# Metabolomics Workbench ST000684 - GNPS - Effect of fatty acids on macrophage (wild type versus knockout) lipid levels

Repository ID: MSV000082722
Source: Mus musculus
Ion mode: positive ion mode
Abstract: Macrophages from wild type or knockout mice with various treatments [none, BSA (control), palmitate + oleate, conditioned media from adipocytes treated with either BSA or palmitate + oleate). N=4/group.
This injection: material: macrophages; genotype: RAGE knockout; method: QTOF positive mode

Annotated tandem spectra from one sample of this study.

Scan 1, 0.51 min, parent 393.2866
209.128=5.85 [C11H17N2O2+], 275.175=5.50 [C16H23N2O2+], 292.202=8.33 [C16H26N3O2+], 293.186=10.18 [C16H25N2O3+], 302.186=12.36, 358.250=4.37 [C21H32N3O2+ loss of H2O + NH3], 376.259=100.00 [C21H34N3O3+ loss of NH3], 377.823=5.34, 393.286=8.70 [C21H37N4O3+ precursor]
Assignment: Ion formula C21H37N4O3+; adduct and structure open. Likely class: Benzene and substituted derivatives. Confidence 0.97.

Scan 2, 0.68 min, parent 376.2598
57.073=1.95, 125.071=1.03 [C6H9N2O+], 126.055=1.16 [C6H8NO2+], 191.118=1.12 [C11H15N2O+], 208.144=1.25 [C11H18N3O+], 209.129=7.21 [C11H17N2O2+], 210.113=0.94 [C11H16NO3+], 218.129=3.36 [C12H16N3O+], 219.113=1.68 [C12H15N2O2+], 275.176=6.95 [C16H23N2O2+], 292.203=10.00 [C16H26N3O2+ loss of C5H8O], 293.187=10.31 [C16H25N2O3+ loss of C5H9N], 302.187=19.21 [C17H24N3O2+ loss of C4H10O], 358.250=3.29 [C21H32N3O2+ loss of H2O], 376.260=100.00 [C21H34N3O3+ precursor]
Assignment: Ion formula C21H34N3O3+; adduct and structure open. Likely class: Benzene and substituted derivatives. Confidence 0.94.

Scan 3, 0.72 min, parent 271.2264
67.055=5.36 [C5H7+], 69.071=6.32 [C5H9+], 81.072=8.54, 95.086=11.97 [C7H11+], 109.100=4.99 [C8H13+], 119.084=6.56, 121.101=6.34 [C9H13+], 123.115=6.83, 133.098=5.18, 147.116=5.58 [C11H15+], 161.133=5.56, 179.146=4.94, 207.209=4.95 [C15H27+ loss of CH2O2 + H2O], 217.195=12.27 [C16H25+ loss of 3 H2O], 221.152=6.30, 225.218=5.98, 235.203=17.32, 239.162=16.63, 240.233=6.17, 253.178=5.41, 253.216=100.00 [C16H29O2+ loss of H2O], 271.226=53.47 [C16H31O3+ precursor]
Assignment: Ion C16H31O3+, likely [M+H]+ of C16H30O3; structure open. Confidence 0.93.
Possible structures for C16H30O3 [M+H]+ (probability): 8-Oxohexadecanoic acid, CCCCCCCCC(=O)CCCCCCC(=O)O, p=0.08; 4-keto palmitic acid, CCCCCCCCCCCCC(=O)CCC(=O)O, p=0.05; 9-Oxohexadecanoic acid, CCCCCCCC(=O)CCCCCCCC(=O)O, p=0.03; not listed, p=0.84

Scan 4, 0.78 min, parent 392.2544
57.072=2.39, 149.023=7.18 [C8H5O3+], 150.027=3.14, 207.112=5.65 [C11H15N2O2+], 224.140=4.70 [C11H18N3O2+], 279.161=1.29, 290.187=1.55 [C16H24N3O2+], 308.197=30.79 [C16H26N3O3+ loss of C5H8O], 357.227=1.84, 374.245=26.51 [C21H32N3O3+ loss of H2O], 375.237=1.75, 376.260=5.56, 392.254=100.00 [C21H34N3O4+ precursor]
Assignment: Ion C21H34N3O4+, likely [M+H]+ of C21H33N3O4; structure open. Likely class: Benzene and substituted derivatives. Confidence 0.95.
Possible structures for C21H33N3O4 [M+H]+ (probability): CC(C)(C)C(=O)Nc1cc(NC(=O)C(C)(C)C)c(O)c(NC(=O)C(C)(C)C)c1 (in silico), p=0.12; not listed, p=0.88

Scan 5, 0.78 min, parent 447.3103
59.063=3.68, 149.024=1.73 [C8H5O3+], 215.143=2.32 [C15H19O+], 233.152=2.14 [C15H21O2+], 243.140=3.54, 261.150=3.99 [C16H21O3+], 273.223=2.61 [C19H29O+], 291.229=2.50, 301.216=3.51 [C20H29O2+], 365.133=2.70, 365.206=1.86, 365.285=2.52 [C26H37O+ loss of CH6O4], 383.296=10.60 [C26H39O2+ loss of CH2O2 + H2O], 393.284=1.93, 394.283=2.29, 399.299=2.60, 401.302=4.68 [C26H41O3+ loss of CH2O2], 411.291=6.71 [C27H39O3+ loss of 2 H2O], 429.302=24.41 [C27H41O4+ loss of H2O], 430.244=2.59, 430.299=3.07, 447.314=100.00 [C27H43O5+ precursor]
Assignment: Ion formula C27H43O5+; adduct and structure open. Confidence 0.97.
